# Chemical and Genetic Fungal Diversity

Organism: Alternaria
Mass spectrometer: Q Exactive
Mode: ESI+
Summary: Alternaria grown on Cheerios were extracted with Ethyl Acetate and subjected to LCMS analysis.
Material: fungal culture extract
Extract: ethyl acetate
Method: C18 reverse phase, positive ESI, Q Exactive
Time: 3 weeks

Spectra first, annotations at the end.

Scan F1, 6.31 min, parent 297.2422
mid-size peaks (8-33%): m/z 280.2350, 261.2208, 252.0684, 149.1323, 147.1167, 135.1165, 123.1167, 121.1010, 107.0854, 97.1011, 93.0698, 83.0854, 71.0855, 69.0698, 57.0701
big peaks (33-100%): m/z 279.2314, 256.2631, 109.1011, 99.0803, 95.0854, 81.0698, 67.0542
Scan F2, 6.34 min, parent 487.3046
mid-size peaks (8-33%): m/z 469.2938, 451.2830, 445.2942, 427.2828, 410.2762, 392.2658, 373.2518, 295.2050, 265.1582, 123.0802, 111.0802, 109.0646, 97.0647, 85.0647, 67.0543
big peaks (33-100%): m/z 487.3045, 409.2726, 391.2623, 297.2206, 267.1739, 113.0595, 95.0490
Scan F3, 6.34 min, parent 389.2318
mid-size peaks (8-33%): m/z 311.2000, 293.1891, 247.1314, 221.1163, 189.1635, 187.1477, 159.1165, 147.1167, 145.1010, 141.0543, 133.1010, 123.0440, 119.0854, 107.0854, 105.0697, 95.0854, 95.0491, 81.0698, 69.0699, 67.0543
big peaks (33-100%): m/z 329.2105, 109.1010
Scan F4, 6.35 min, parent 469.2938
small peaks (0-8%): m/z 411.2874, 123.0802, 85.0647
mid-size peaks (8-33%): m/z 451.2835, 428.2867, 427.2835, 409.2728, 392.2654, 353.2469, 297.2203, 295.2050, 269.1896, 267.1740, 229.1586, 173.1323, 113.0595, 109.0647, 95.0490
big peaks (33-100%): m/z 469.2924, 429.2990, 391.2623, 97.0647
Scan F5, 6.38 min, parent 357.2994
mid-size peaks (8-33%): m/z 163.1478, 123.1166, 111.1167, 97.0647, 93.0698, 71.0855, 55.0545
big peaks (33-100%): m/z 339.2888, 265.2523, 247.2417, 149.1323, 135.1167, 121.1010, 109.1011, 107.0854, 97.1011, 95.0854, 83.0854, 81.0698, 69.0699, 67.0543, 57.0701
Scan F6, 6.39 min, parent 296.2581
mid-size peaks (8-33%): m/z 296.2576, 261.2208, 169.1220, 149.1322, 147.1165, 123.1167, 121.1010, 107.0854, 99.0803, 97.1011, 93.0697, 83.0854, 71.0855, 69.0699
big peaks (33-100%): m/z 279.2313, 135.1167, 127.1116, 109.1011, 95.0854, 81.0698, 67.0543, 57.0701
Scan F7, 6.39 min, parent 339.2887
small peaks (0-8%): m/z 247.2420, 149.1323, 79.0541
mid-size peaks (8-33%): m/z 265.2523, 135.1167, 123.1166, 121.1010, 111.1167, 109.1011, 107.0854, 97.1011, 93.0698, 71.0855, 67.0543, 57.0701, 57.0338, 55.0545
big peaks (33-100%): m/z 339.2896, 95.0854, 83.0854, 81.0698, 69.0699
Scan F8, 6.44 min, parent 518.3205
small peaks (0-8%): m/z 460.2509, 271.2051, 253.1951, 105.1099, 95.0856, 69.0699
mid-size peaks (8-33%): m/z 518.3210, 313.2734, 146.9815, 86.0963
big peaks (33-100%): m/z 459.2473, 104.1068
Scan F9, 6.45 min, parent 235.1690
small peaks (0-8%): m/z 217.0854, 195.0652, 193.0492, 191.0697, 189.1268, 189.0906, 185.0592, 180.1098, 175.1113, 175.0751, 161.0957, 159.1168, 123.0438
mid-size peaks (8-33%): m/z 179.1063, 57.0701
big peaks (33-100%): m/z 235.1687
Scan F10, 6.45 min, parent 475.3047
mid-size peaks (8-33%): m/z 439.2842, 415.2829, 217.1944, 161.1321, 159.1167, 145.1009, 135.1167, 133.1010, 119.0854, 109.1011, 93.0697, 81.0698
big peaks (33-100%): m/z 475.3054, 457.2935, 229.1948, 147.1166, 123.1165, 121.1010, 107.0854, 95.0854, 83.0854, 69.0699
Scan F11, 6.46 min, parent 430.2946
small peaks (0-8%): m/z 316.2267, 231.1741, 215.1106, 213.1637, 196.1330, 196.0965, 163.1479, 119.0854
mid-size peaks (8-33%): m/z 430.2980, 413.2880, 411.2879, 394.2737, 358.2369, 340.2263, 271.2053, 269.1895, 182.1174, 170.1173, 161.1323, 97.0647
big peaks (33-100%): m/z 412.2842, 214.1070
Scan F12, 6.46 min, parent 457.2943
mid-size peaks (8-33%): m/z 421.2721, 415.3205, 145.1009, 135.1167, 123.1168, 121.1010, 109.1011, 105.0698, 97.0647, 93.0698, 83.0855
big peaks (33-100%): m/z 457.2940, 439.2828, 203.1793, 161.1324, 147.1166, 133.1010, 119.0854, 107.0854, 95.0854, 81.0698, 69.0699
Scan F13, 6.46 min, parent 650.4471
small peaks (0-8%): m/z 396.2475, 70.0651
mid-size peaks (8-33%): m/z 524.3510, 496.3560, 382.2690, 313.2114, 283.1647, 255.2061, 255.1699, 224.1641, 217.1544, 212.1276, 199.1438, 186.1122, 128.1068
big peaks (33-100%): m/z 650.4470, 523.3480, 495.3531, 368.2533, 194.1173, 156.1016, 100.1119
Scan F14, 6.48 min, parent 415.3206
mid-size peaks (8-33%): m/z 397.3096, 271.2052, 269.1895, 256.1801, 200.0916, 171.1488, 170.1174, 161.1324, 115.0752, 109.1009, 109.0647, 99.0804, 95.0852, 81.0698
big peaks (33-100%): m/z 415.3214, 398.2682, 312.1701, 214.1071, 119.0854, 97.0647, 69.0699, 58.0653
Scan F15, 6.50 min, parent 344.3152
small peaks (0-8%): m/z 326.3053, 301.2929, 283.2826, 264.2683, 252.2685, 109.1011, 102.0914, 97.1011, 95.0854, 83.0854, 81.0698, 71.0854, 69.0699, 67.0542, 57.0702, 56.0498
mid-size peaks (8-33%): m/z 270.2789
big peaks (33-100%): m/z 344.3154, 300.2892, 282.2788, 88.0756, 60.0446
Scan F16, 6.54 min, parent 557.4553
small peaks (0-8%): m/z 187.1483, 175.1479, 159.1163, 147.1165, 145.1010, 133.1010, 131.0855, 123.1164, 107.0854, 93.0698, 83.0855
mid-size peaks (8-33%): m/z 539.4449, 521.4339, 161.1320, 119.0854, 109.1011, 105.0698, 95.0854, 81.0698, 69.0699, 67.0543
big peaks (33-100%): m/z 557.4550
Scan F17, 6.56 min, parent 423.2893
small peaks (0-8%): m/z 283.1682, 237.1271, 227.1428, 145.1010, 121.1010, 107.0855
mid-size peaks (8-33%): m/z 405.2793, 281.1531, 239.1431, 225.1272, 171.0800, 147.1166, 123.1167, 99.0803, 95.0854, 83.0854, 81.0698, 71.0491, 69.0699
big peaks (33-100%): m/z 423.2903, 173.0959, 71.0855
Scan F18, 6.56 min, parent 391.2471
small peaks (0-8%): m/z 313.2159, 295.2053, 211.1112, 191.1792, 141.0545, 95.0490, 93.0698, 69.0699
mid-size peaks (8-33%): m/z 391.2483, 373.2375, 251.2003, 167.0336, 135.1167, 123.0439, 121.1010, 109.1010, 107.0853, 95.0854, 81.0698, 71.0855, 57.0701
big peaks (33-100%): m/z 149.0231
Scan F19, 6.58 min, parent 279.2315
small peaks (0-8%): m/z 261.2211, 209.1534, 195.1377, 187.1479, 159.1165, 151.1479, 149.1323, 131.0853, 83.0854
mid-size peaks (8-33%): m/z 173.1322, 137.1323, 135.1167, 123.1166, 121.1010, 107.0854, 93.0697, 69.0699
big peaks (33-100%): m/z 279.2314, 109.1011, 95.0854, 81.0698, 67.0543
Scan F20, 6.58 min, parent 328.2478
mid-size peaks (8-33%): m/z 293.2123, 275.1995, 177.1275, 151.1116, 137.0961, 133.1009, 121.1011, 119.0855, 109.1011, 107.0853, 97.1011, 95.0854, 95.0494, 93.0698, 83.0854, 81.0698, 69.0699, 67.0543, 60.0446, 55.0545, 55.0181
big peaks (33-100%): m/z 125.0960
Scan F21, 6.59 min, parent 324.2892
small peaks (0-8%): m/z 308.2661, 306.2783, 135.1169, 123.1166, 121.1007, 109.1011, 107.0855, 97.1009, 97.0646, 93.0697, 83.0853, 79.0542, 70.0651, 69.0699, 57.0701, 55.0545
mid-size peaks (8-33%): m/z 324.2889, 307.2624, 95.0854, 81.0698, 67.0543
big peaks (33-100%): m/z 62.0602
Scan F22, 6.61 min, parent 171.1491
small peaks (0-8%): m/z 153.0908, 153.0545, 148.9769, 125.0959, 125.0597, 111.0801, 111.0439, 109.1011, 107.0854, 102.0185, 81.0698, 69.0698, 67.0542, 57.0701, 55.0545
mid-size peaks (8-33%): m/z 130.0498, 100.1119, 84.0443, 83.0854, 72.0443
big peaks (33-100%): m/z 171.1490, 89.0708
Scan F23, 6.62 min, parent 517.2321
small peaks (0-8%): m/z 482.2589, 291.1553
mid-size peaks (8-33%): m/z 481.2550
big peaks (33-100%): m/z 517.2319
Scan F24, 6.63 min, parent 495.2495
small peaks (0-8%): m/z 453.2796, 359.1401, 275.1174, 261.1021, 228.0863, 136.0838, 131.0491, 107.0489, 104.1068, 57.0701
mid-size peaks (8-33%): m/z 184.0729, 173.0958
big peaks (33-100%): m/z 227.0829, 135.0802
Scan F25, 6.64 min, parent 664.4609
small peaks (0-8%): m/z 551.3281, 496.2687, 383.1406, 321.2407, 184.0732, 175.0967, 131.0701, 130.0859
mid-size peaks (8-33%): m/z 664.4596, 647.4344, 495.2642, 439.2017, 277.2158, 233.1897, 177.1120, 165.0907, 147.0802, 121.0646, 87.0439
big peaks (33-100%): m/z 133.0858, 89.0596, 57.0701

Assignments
F1 (297.2422): The ion is C18H33O3+.
F2 (487.3046): The ion is C29H43O6+.
F3 (389.2318): The ion is C23H33O5+. Likely class: Prenol lipids.
F4 (469.2938): Fragments: 391.2623 C27H35O2+, 97.0647 C6H9O+. Level 4: C29H41O5+. Possibly an in-source product of F2.
F5 (357.2994): The ion is C21H41O4+. Likely class: Glycerolipids.
F6 (296.2581): Fragments: 279.2313 C18H31O2+, 95.0854 C7H11+, 57.0701 C4H9+. The ion is C18H34NO2+. (p = 1.00)
F7 (339.2887): Assigned ions: 109.1011 C8H13+, 97.1011 C7H13+, 95.0854 C7H11+, 83.0854 C6H11+, 81.0698 C6H9+, 69.0699 C5H9+. The ion is C21H39O3+. Likely class: Glycerolipids. (p = 1.00)
F8 (518.3205): C24H50NO7P, seen as [M+Na]+: LPC 16:0. (lysophosphatidylcholine)
F9 (235.1690): Main product ions: 179.1063 C11H15O2+, 161.0957 C11H13O+, 123.0438 C7H7O2+, 57.0701 C4H9+. Ion C15H23O2+, likely [M+H]+ of C15H22O2; structure open. (p = 0.95).
Candidates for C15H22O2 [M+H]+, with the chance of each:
38% 3,5-Ditert-butyl-4-hydroxybenzaldehyde, CC(C)(C)c1cc(C=O)cc(C(C)(C)C)c1O
19% 3,5-Di-tert-butylsalicylaldehyde, CC(C)(C)c1cc(C=O)c(O)c(C(C)(C)C)c1
4% 3,5-Di-tert-butylbenzoic acid, CC(C)(C)c1cc(C(=O)O)cc(C(C)(C)C)c1
39% none of these
F10 (475.3047): The ion is C28H43O6+.
F11 (430.2946): Main product ions: 412.2842 C26H38NO3+, 214.1070 C10H16NO4+, 170.1173 C9H16NO2+. Level 2: C26H39NO4 | [M+H]+ | CCC(C)c1c(O)c(C(=O)C2C3C(C)CC(C)CC3C=CC2C2(C)OC2C)c(O)n1C
F12 (457.2943): The ion is C28H41O5+.
F13 (650.4471): Ion C34H60N5O7+, likely [M+H]+ of C34H59N5O7; structure open. Likely class: Peptidomimetics.
F14 (415.3206): Fragment formulas: 397.3096 C27H41O2+, 269.1895 C19H25O+, 119.0854 C9H11+, 109.0647 C7H9O+, 97.0647 C6H9O+, 69.0699 C5H9+. The ion is C27H43O3+. Likely class: Steroids and steroid derivatives. (p = 1.00)
F15 (344.3152): Main product ions: 300.2892 C18H38NO2+, 282.2788 C18H36NO+, 88.0756 C4H10NO+, 60.0446 C2H6NO+. Ion C20H42NO3+, likely [M+H]+ of C20H41NO3; structure open. (p = 0.70).
Candidates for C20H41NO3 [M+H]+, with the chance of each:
39% 4-(hydroxymethyl)-2-methyl-6-tetradecyl-1,3-oxazinan-5-ol, CCCCCCCCCCCCCCC1OC(C)NC(CO)C1O
61% none of these
F16 (557.4553): Main product ions: 119.0854 C9H11+, 109.1011 C8H13+, 95.0854 C7H11+, 81.0698 C6H9+, 69.0699 C5H9+, 67.0543 C5H7+. Tentative composition C36H61O4+. (p = 0.70)
F17 (423.2893): The ion is C28H39O3+.
F18 (391.2471): Ion C23H35O5+, likely [M+H]+ of C23H34O5; structure open. Likely class: Prenol lipids.
F19 (279.2315): The ion is C18H31O2+. Likely class: Fatty Acyls.
F20 (328.2478): Fragments: 125.0960 C8H13O+, 55.0181 C3H3O+. The ion is C18H34NO4+. (p = 1.00)
F21 (324.2892): Main product ions: 307.2624 C20H35O2+, 95.0854 C7H11+, 81.0698 C6H9+, 62.0602 C2H8NO+. [M+H]+ of NAE 18:2, C20H37NO2. (p = 0.96)
F22 (171.1491): Ion C9H19N2O+, likely [M+H]+ of C9H18N2O; structure open.
Candidates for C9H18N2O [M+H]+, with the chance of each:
14% 3-Cyclohexyl-1,1-dimethylurea, CN(C)C(=O)NC1CCCCC1
86% none of these
F23 (517.2321): Ion C27H39ClNaO6+, likely [M+Na]+ of C27H39ClO6; structure open. (p = 0.97)
F24 (495.2495): Ion C27H40ClO6+, likely [M+H]+ of C27H39ClO6; structure open. Likely class: Benzene and substituted derivatives.
Candidates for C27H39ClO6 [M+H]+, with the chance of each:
22% CCCCOCCOCC(O)COc1ccc(C(C)(C)c2ccc(OCC(O)CCl)cc2)cc1 (in silico)
78% none of these
F25 (664.4609): Fragment formulas: 133.0858 C6H13O3+, 89.0596 C4H9O2+. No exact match. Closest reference: Nonoxynol-9, CCCCCCCCCc1ccc(OCCOCCOCCOCCOCCOCCOCCOCCOCCO)cc1 ([M+NH4]+ 634.4525), shifted by +30.0106 (+CH2O). Ion C34H66NO11+, neutral C34H62O11. The formula is firmer than the structure.
